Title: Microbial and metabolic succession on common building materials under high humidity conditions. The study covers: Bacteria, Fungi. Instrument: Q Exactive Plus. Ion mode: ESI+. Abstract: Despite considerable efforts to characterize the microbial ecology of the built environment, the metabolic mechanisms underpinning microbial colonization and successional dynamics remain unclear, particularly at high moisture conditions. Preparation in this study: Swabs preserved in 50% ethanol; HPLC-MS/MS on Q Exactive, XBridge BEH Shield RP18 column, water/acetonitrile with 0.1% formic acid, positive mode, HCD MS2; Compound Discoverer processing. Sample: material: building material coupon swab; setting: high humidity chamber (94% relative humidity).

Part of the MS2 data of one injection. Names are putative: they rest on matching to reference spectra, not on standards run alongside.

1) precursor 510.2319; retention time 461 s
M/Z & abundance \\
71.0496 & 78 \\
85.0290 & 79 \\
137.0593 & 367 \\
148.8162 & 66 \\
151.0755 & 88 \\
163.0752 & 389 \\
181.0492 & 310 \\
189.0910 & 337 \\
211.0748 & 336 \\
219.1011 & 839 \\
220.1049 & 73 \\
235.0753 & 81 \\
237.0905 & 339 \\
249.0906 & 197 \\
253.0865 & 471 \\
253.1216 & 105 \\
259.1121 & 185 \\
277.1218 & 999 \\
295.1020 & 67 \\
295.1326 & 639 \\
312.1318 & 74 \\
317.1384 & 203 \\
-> Likely formula C25H32O10 ([M+NH4]+, ion C25H36NO10+).
Peak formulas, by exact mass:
  317.1384 C18H21O5+ loss of C7H15NO5
  295.1020 C11H19O9+
  277.1218 C19H17O2+
  259.1121 C19H15O+
  253.1216 C17H17O2+
  253.0865 C16H13O3+
  249.0906 C17H13O2+
  237.0905 C16H13O2+
  235.0753 C16H11O2+
  219.1011 C13H15O3+
  211.0748 C14H11O2+
  189.0910 C12H13O2+
  181.0492 C9H9O4+
  163.0752 C10H11O2+
  151.0755 C9H11O2+
  137.0593 C8H9O2+
  85.0290 C4H5O2+
  71.0496 C4H7O+

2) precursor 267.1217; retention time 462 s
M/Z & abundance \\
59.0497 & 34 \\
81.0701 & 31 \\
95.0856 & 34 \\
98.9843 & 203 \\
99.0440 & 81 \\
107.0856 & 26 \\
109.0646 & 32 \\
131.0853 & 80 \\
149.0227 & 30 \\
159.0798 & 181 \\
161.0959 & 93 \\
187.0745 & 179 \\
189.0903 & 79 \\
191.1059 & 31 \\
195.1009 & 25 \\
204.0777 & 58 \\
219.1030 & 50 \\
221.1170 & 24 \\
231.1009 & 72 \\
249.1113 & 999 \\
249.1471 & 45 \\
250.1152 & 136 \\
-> Likely formula C14H18O5 ([M+H]+, ion C14H19O5+).
Peak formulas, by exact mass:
  249.1113 C14H17O4+ loss of H2O
  231.1009 C14H15O3+ loss of 2 H2O
  189.0903 C12H13O2+ loss of C2H6O3
  187.0745 C12H11O2+ loss of C2H8O3
  161.0959 C11H13O+ loss of C3H6O4
  159.0798 C11H11O+ loss of C3H8O4
  131.0853 C10H11+ loss of C4H8O5
  99.0440 C5H7O2+ loss of C9H12O3

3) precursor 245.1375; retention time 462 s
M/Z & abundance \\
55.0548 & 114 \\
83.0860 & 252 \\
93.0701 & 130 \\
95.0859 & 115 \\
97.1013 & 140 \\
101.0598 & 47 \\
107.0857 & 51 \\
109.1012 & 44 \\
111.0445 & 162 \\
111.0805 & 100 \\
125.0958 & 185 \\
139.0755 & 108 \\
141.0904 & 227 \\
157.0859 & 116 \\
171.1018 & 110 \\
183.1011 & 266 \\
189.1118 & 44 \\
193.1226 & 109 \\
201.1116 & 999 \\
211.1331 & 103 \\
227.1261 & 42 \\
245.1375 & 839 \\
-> Best ion formula, uncertain: C12H21O5+.
Peak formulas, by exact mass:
  245.1375 C12H21O5+ precursor
  201.1116 C10H17O4+ loss of C2H4O
  189.1118 C9H17O4+ loss of C3H4O
  183.1011 C10H15O3+ loss of C2H6O2
  171.1018 C9H15O3+ loss of C3H6O2
  157.0859 C8H13O3+ loss of C4H8O2
  141.0904 C8H13O2+ loss of C4H8O3
  139.0755 C8H11O2+ loss of C4H10O3
  125.0958 C8H13O+ loss of C4H8O4
  111.0805 C7H11O+ loss of C5H10O4
  111.0445 C6H7O2+ loss of C6H14O3
  109.1012 C8H13+ loss of C4H8O5
  107.0857 C8H11+ loss of C4H10O5
  101.0598 C5H9O2+ loss of C7H12O3
  97.1013 C7H13+ loss of C5H8O5
  95.0859 C7H11+ loss of C5H10O5
  93.0701 C7H9+ loss of C5H12O5
  83.0860 C6H11+ loss of C6H10O5
  55.0548 C4H7+ loss of C8H14O5

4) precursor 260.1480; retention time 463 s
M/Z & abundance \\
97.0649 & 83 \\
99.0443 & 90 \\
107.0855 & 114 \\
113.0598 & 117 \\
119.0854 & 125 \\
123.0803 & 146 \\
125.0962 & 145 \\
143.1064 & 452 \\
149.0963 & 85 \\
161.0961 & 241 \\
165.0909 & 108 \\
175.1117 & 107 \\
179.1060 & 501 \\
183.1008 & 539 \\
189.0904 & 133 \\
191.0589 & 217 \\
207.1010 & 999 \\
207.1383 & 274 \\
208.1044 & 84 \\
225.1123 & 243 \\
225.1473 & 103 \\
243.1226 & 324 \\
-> Composition C12H22NO5+; not identified further.
Peak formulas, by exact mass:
  243.1226 C12H19O5+ loss of NH3
  225.1123 C12H17O4+ loss of H2O + NH3
  207.1010 C12H15O3+ loss of 2 H2O + NH3
  189.0904 C12H13O2+ loss of H9NO3
  183.1008 C10H15O3+ loss of C2H7NO2
  179.1060 C11H15O2+ loss of CH7NO3
  165.0909 C10H13O2+ loss of C2H9NO3
  161.0961 C11H13O+ loss of CH9NO4
  149.0963 C10H13O+ loss of C2H9NO4
  143.1064 C8H15O2+ loss of C4H7NO3
  125.0962 C8H13O+ loss of C4H9NO4
  123.0803 C8H11O+ loss of C4H11NO4
  119.0854 C9H11+ loss of C3H11NO5
  113.0598 C6H9O2+ loss of C6H13NO3
  107.0855 C8H11+ loss of C4H11NO5
  99.0443 C5H7O2+ loss of C7H15NO3
  97.0649 C6H9O+ loss of C6H13NO4

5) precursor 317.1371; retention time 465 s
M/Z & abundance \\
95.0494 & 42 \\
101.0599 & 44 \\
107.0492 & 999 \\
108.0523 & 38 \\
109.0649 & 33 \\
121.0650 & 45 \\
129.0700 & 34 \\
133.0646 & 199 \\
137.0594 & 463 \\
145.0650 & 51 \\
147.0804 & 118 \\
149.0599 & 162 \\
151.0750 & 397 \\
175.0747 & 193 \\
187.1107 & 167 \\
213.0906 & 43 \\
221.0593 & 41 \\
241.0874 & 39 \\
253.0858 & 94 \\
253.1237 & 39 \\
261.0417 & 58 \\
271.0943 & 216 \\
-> Likely formula C18H20O5 ([M+H]+, ion C18H21O5+).
Peak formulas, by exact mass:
  253.0858 C16H13O3+ loss of C2H8O2
  221.0593 C15H9O2+ loss of C3H12O3
  213.0906 C14H13O2+ loss of C4H8O3
  187.1107 C13H15O+ loss of C5H6O4
  175.0747 C11H11O2+ loss of C7H10O3
  151.0750 C9H11O2+ loss of C9H10O3
  149.0599 C9H9O2+ loss of C9H12O3
  147.0804 C10H11O+ loss of C8H10O4
  145.0650 C10H9O+ loss of C8H12O4
  137.0594 C8H9O2+ loss of C10H12O3
  133.0646 C9H9O+ loss of C9H12O4
  121.0650 C8H9O+ loss of C10H12O4
  107.0492 C7H7O+
  101.0599 C5H9O2+
  95.0494 C6H7O+

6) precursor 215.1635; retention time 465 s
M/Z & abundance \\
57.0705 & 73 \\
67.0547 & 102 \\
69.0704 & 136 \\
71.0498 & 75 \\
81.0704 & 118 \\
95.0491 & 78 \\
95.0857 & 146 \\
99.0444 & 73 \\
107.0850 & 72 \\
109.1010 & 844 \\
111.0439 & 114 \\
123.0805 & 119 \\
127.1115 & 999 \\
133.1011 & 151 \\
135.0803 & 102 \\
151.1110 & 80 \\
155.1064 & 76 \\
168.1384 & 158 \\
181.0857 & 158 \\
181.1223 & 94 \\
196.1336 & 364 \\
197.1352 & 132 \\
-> Likely formula C12H22O3 ([M+H]+, ion C12H23O3+).
Peak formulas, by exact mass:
  181.1223 C11H17O2+ loss of CH6O
  155.1064 C9H15O2+ loss of C3H8O
  151.1110 C10H15O+ loss of C2H8O2
  135.0803 C9H11O+ loss of C3H12O2
  133.1011 C10H13+ loss of C2H10O3
  127.1115 C8H15O+ loss of C4H8O2
  111.0439 C6H7O2+ loss of C6H16O
  109.1010 C8H13+ loss of C4H10O3
  107.0850 C8H11+ loss of C4H12O3
  99.0444 C5H7O2+ loss of C7H16O
  95.0857 C7H11+ loss of C5H12O3
  95.0491 C6H7O+ loss of C6H16O2
  81.0704 C6H9+ loss of C6H14O3
  71.0498 C4H7O+ loss of C8H16O2
  69.0704 C5H9+ loss of C7H14O3
  67.0547 C5H7+ loss of C7H16O3
  57.0705 C4H9+ loss of C8H14O3

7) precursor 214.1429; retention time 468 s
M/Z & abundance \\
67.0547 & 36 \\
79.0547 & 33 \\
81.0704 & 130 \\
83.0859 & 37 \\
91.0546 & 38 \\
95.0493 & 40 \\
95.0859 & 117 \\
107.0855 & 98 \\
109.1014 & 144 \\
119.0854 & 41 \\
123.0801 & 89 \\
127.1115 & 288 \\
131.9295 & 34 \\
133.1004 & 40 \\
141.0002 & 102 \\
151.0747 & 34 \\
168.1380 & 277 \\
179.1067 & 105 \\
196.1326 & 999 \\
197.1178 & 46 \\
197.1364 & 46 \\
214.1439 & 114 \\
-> Composition C11H20NO3+; not identified further.
Peak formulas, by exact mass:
  214.1439 C11H20NO3+ precursor
  197.1178 C11H17O3+ loss of NH3
  196.1326 C11H18NO2+ loss of H2O
  179.1067 C11H15O2+ loss of H2O + NH3
  168.1380 C10H18NO+ loss of CH2O2
  133.1004 C10H13+ loss of CH7NO3
  127.1115 C8H15O+ loss of C3H5NO2
  123.0801 C8H11O+ loss of C3H9NO2
  119.0854 C9H11+ loss of C2H9NO3
  109.1014 C8H13+ loss of C3H7NO3
  107.0855 C8H11+ loss of C3H9NO3
  95.0859 C7H11+ loss of C4H9NO3
  81.0704 C6H9+ loss of C5H11NO3

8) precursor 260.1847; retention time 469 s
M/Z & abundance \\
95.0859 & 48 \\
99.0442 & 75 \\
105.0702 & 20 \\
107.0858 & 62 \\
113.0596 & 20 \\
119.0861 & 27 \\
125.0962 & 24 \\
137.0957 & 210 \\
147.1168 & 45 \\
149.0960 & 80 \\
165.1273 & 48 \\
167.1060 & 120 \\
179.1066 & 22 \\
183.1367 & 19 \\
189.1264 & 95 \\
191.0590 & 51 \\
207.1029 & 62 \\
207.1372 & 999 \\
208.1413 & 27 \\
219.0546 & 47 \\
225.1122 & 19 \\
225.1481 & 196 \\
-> Likely formula C13H22O4 ([M+NH4]+, ion C13H26NO4+).
Peak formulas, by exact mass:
  225.1481 C13H21O3+ loss of H2O + NH3
  207.1372 C13H19O2+ loss of 2 H2O + NH3
  189.1264 C13H17O+ loss of H9NO3
  167.1060 C10H15O2+ loss of C3H11NO2
  165.1273 C11H17O+ loss of C2H9NO3
  149.0960 C10H13O+ loss of C3H13NO3
  147.1168 C11H15+ loss of C2H11NO4
  137.0957 C9H13O+ loss of C4H13NO3
  107.0858 C8H11+ loss of C5H15NO4
  99.0442 C5H7O2+ loss of C8H19NO2
  95.0859 C7H11+ loss of C6H15NO4

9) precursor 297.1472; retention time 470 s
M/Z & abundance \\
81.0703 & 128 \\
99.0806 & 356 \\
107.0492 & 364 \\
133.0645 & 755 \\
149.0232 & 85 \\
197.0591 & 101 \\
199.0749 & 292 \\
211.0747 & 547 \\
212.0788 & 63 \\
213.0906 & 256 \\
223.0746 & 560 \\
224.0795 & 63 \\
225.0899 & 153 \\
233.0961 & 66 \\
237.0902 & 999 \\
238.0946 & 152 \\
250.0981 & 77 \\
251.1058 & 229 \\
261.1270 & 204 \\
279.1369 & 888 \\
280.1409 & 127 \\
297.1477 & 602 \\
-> Composition C19H21O3+; not identified further. Class: Diarylheptanoids.
Peak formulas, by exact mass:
  297.1477 C19H21O3+ precursor
  279.1369 C19H19O2+ loss of H2O
  261.1270 C19H17O+ loss of 2 H2O
  251.1058 C17H15O2+ loss of C2H6O
  237.0902 C16H13O2+ loss of C3H8O
  233.0961 C17H13O+ loss of C2H8O2
  225.0899 C15H13O2+ loss of C4H8O
  223.0746 C15H11O2+ loss of C4H10O
  213.0906 C14H13O2+ loss of C5H8O
  211.0747 C14H11O2+ loss of C5H10O
  199.0749 C13H11O2+ loss of C6H10O
  197.0591 C13H9O2+ loss of C6H12O
  149.0232 C8H5O3+ loss of C11H16
  133.0645 C9H9O+ loss of C10H12O2
  107.0492 C7H7O+ loss of C12H14O2
  99.0806 C6H11O+ loss of C13H10O2
  81.0703 C6H9+

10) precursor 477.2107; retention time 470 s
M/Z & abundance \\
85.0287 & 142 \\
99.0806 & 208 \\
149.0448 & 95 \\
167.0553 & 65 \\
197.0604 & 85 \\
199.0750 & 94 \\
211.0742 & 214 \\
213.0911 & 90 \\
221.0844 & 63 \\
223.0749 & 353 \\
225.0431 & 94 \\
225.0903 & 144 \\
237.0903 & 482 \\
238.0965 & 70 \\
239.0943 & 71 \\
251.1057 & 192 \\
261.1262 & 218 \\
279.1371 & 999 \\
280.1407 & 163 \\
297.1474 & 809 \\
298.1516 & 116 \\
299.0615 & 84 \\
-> Likely formula C25H32O9 ([M+H]+, ion C25H33O9+).
Peak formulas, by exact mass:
  297.1474 C19H21O3+ loss of C6H12O6
  279.1371 C19H19O2+ loss of C6H14O7
  261.1262 C19H17O+
  251.1057 C17H15O2+
  237.0903 C16H13O2+
  225.0903 C15H13O2+
  223.0749 C15H11O2+
  213.0911 C14H13O2+
  211.0742 C14H11O2+
  199.0750 C13H11O2+
  197.0604 C13H9O2+
  167.0553 C5H11O6+
  149.0448 C5H9O5+
  99.0806 C6H11O+
  85.0287 C4H5O2+

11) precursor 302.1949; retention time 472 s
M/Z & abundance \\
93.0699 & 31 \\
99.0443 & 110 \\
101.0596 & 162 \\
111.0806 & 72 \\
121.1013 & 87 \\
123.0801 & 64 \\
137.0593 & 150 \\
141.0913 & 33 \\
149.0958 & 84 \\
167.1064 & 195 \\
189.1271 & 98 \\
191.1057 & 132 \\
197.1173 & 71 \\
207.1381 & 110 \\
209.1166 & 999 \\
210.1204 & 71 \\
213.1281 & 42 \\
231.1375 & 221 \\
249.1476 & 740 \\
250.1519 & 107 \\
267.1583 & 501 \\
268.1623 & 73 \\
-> Likely formula C15H24O5 ([M+NH4]+, ion C15H28NO5+).
Peak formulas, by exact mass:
  267.1583 C15H23O4+ loss of H2O + NH3
  249.1476 C15H21O3+ loss of 2 H2O + NH3
  231.1375 C15H19O2+ loss of H9NO3
  213.1281 C15H17O+ loss of H11NO4
  209.1166 C12H17O3+ loss of C3H11NO2
  207.1381 C13H19O2+ loss of C2H9NO3
  197.1173 C11H17O3+ loss of C4H11NO2
  191.1057 C12H15O2+ loss of C3H13NO3
  189.1271 C13H17O+ loss of C2H11NO4
  167.1064 C10H15O2+ loss of C5H13NO3
  149.0958 C10H13O+ loss of C5H15NO4
  137.0593 C8H9O2+ loss of C7H19NO3
  123.0801 C8H11O+ loss of C7H17NO4
  121.1013 C9H13+ loss of C6H15NO5
  111.0806 C7H11O+ loss of C8H17NO4
  101.0596 C5H9O2+
  99.0443 C5H7O2+

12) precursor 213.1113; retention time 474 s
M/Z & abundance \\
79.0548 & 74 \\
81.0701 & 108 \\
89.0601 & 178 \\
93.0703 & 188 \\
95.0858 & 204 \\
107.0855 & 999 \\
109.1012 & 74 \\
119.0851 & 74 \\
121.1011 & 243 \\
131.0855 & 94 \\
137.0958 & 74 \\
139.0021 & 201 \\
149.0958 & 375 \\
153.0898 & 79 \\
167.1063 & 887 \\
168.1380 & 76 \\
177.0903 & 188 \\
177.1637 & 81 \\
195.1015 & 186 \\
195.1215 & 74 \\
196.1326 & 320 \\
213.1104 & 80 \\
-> Likely formula C11H16O4 ([M+H]+, ion C11H17O4+).
Peak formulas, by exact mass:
  213.1104 C11H17O4+ precursor
  195.1015 C11H15O3+ loss of H2O
  177.0903 C11H13O2+ loss of 2 H2O
  167.1063 C10H15O2+ loss of CH2O2
  149.0958 C10H13O+ loss of CH2O2 + H2O
  137.0958 C9H13O+ loss of C2H4O3
  131.0855 C10H11+ loss of CH6O4
  121.1011 C9H13+ loss of C2H4O4
  119.0851 C9H11+ loss of C2H6O4
  109.1012 C8H13+ loss of C3H4O4
  107.0855 C8H11+ loss of C3H6O4
  95.0858 C7H11+ loss of C4H6O4
  93.0703 C7H9+ loss of C4H8O4
  89.0601 C4H9O2+ loss of C7H8O2
  81.0701 C6H9+ loss of C5H8O4
  79.0548 C6H7+ loss of C5H10O4

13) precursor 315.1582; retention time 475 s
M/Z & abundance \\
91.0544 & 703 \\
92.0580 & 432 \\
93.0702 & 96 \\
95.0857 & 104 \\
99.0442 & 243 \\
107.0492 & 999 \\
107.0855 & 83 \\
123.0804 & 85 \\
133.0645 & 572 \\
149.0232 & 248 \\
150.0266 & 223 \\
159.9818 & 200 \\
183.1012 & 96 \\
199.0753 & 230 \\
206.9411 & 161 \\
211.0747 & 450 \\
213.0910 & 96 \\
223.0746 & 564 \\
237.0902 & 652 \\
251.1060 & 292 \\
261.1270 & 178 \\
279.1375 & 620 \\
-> Likely formula C19H22O4 ([M+H]+, ion C19H23O4+).
Peak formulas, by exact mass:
  279.1375 C19H19O2+ loss of 2 H2O
  261.1270 C19H17O+ loss of 3 H2O
  251.1060 C17H15O2+ loss of C2H8O2
  237.0902 C16H13O2+ loss of C3H10O2
  213.0910 C14H13O2+ loss of C5H10O2
  211.0747 C14H11O2+ loss of C5H12O2
  199.0753 C13H11O2+ loss of C6H12O2
  183.1012 C10H15O3+ loss of C9H8O
  149.0232 C8H5O3+ loss of C11H18O
  133.0645 C9H9O+ loss of C10H14O3
  123.0804 C8H11O+ loss of C11H12O3
  107.0855 C8H11+
  107.0492 C7H7O+
  99.0442 C5H7O2+
  95.0857 C7H11+
  93.0702 C7H9+
  91.0544 C7H7+
Ranked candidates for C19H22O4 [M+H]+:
  Oc1ccc2cc1Oc1ccc(cc1)CCC(O)CC(O)CC2, p=0.18
  Oc1ccc2cc1-c1cc(ccc1O)CCC(O)CC(O)CC2, p=0.06
  Oc1ccc2cc1Oc1ccc(cc1)C(O)CC(O)CCCC2, p=0.03
  something else, p=0.73

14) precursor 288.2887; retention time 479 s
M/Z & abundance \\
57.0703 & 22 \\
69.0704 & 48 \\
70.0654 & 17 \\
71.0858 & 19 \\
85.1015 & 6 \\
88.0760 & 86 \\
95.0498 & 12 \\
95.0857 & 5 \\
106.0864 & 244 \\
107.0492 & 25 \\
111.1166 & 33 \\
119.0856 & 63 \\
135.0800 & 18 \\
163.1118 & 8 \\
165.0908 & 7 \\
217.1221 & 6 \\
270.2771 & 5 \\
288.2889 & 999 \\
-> Composition C17H38NO2+; not identified further.
Peak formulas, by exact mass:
  288.2889 C17H38NO2+ precursor
  111.1166 C8H15+ loss of C9H23NO2
  106.0864 C4H12NO2+ loss of C13H26
  88.0760 C4H10NO+
  71.0858 C5H11+
  70.0654 C4H8N+
  69.0704 C5H9+
  57.0703 C4H9+

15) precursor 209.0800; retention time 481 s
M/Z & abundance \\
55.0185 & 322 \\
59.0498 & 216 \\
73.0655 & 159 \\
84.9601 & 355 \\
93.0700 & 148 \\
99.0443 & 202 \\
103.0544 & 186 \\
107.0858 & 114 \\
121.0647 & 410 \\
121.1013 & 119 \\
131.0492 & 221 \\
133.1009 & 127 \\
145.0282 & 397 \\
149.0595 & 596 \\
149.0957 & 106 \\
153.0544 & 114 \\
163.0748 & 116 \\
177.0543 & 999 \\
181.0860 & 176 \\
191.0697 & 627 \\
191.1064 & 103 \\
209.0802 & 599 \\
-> Formula C11H12O4, ion [M+H]+. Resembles Sinapaldehyde (O(C)c1cc(C=CC=O)cc(OC)c1O) but not peak for peak; possibly an isomer. Compound class: Phenols.
Peak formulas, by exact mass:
  209.0802 C11H13O4+ precursor
  191.0697 C11H11O3+ loss of H2O
  177.0543 C10H9O3+ loss of CH4O
  153.0544 C8H9O3+ loss of C3H4O
  149.0595 C9H9O2+ loss of C2H4O2
  145.0282 C9H5O2+ loss of C2H8O2
  131.0492 C9H7O+ loss of C2H6O3
  121.0647 C8H9O+ loss of C3H4O3
  103.0544 C8H7+ loss of C3H6O4
  93.0700 C7H9+ loss of C4H4O4
  55.0185 C3H3O+ loss of C8H10O3

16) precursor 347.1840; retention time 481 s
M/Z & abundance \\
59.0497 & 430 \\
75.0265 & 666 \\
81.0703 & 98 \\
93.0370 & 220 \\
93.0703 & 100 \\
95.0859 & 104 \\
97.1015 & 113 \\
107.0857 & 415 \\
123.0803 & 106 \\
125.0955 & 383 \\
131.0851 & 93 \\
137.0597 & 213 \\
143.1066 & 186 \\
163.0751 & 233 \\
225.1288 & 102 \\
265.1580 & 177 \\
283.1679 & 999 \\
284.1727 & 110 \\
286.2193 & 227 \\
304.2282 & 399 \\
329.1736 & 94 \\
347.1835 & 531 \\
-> Composition C20H27O5+; not identified further.
Peak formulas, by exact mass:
  347.1835 C20H27O5+ precursor
  329.1736 C20H25O4+ loss of H2O
  283.1679 C19H23O2+ loss of CH2O2 + H2O
  265.1580 C19H21O+ loss of CH6O4
  163.0751 C10H11O2+ loss of C10H16O3
  143.1066 C8H15O2+
  137.0597 C8H9O2+
  131.0851 C10H11+
  125.0955 C8H13O+
  123.0803 C8H11O+
  107.0857 C8H11+
  97.1015 C7H13+
  95.0859 C7H11+
  93.0703 C7H9+
  81.0703 C6H9+
  59.0497 C3H7O+

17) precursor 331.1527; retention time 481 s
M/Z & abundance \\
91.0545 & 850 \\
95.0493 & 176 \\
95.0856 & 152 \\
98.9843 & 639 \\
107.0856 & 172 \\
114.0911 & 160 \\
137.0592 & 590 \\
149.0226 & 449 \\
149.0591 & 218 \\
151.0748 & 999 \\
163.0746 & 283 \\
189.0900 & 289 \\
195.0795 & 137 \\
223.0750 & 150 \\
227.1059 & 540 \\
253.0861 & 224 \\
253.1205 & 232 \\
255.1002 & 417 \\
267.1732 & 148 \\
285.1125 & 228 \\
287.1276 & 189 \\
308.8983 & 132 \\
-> Likely formula C19H22O5 ([M+H]+, ion C19H23O5+).
Peak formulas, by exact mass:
  287.1276 C17H19O4+ loss of C2H4O
  285.1125 C17H17O4+ loss of C2H6O
  255.1002 C16H15O3+ loss of C3H8O2
  253.0861 C16H13O3+ loss of C3H10O2
  227.1059 C15H15O2+ loss of C4H8O3
  195.0795 C14H11O+ loss of C5H12O4
  189.0900 C12H13O2+ loss of C7H10O3
  163.0746 C10H11O2+ loss of C9H12O3
  151.0748 C9H11O2+ loss of C10H12O3
  149.0591 C9H9O2+ loss of C10H14O3
  149.0226 C8H5O3+ loss of C11H18O2
  137.0592 C8H9O2+ loss of C11H14O3
  107.0856 C8H11+
  95.0856 C7H11+
  95.0493 C6H7O+
  91.0545 C7H7+

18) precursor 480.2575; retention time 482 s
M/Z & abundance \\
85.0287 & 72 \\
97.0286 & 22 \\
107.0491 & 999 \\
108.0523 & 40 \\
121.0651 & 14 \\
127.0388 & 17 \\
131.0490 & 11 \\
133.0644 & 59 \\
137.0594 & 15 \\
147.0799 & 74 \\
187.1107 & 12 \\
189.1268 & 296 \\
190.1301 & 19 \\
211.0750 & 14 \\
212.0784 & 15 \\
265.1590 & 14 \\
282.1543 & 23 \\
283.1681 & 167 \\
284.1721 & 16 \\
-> [M+NH4]+ of 2-[1,7-bis(4-hydroxyphenyl)heptan-3-yloxy]-6-(hydroxymethyl)oxane-3,4,5-triol (C25H34O8); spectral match. c1cc(CCC(CCCCc2ccc(O)cc2)OC2OC(CO)C(O)C(O)C2O)ccc1O No standard was run, so an isomer is possible. Belongs to Phenylpropanoids and polyketides / Diarylheptanoids.
Peak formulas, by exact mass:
  283.1681 C19H23O2+ loss of C6H15NO6
  189.1268 C13H17O+
  187.1107 C13H15O+
  147.0799 C10H11O+
  133.0644 C9H9O+
  131.0490 C9H7O+
  127.0388 C6H7O3+
  121.0651 C8H9O+
  107.0491 C7H7O+
  97.0286 C5H5O2+
  85.0287 C4H5O2+

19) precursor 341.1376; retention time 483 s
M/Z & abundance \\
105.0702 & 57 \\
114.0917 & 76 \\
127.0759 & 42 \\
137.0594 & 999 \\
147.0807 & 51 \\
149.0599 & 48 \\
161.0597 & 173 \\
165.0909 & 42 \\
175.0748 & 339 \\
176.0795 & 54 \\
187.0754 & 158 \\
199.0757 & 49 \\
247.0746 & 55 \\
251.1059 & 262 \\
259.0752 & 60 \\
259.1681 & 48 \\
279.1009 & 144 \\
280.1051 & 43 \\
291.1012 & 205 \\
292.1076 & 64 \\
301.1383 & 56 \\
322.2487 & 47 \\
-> Composition C20H21O5+; not identified further.
Peak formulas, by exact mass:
  291.1012 C19H15O3+ loss of CH6O2
  279.1009 C18H15O3+ loss of C2H6O2
  259.0752 C18H11O2+ loss of C2H10O3
  251.1059 C17H15O2+ loss of C3H6O3
  247.0746 C17H11O2+ loss of C3H10O3
  199.0757 C13H11O2+ loss of C7H10O3
  187.0754 C12H11O2+ loss of C8H10O3
  175.0748 C11H11O2+ loss of C9H10O3
  165.0909 C10H13O2+ loss of C10H8O3
  161.0597 C10H9O2+ loss of C10H12O3
  149.0599 C9H9O2+ loss of C11H12O3
  147.0807 C10H11O+ loss of C10H10O4
  137.0594 C8H9O2+
  127.0759 C7H11O2+
  105.0702 C8H9+
Ranked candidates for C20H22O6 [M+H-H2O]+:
  Dehydrodiconiferyl alcohol, COc1cc(C2Oc3c(OC)cc(C=CCO)cc3C2CO)ccc1O, p=0.06
  pinoresinol, COc1cc(C2OCC3C(c4ccc(O)c(OC)c4)OCC23)ccc1O, p=0.06
  something else, p=0.88

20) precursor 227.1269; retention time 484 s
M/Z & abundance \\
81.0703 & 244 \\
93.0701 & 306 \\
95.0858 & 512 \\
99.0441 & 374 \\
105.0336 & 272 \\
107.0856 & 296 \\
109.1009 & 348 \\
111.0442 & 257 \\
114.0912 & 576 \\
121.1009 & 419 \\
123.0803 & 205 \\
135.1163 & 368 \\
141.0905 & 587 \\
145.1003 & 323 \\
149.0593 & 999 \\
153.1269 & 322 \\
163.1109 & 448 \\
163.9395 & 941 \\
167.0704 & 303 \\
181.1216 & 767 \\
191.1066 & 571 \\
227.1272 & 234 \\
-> Likely formula C12H18O4 ([M+H]+, ion C12H19O4+).
Peak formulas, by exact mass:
  227.1272 C12H19O4+ precursor
  191.1066 C12H15O2+ loss of 2 H2O
  181.1216 C11H17O2+ loss of CH2O2
  167.0704 C9H11O3+ loss of C3H8O
  163.1109 C11H15O+ loss of CH2O2 + H2O
  153.1269 C10H17O+ loss of C2H2O3
  149.0593 C9H9O2+ loss of C3H10O2
  145.1003 C11H13+ loss of CH6O4
  141.0905 C8H13O2+ loss of C4H6O2
  135.1163 C10H15+ loss of C2H4O4
  123.0803 C8H11O+ loss of C4H8O3
  121.1009 C9H13+ loss of C3H6O4
  111.0442 C6H7O2+ loss of C6H12O2
  109.1009 C8H13+ loss of C4H6O4
  107.0856 C8H11+ loss of C4H8O4
  105.0336 C7H5O+ loss of C5H14O3
  99.0441 C5H7O2+ loss of C7H12O2
  95.0858 C7H11+ loss of C5H8O4
  93.0701 C7H9+ loss of C5H10O4
  81.0703 C6H9+ loss of C6H10O4
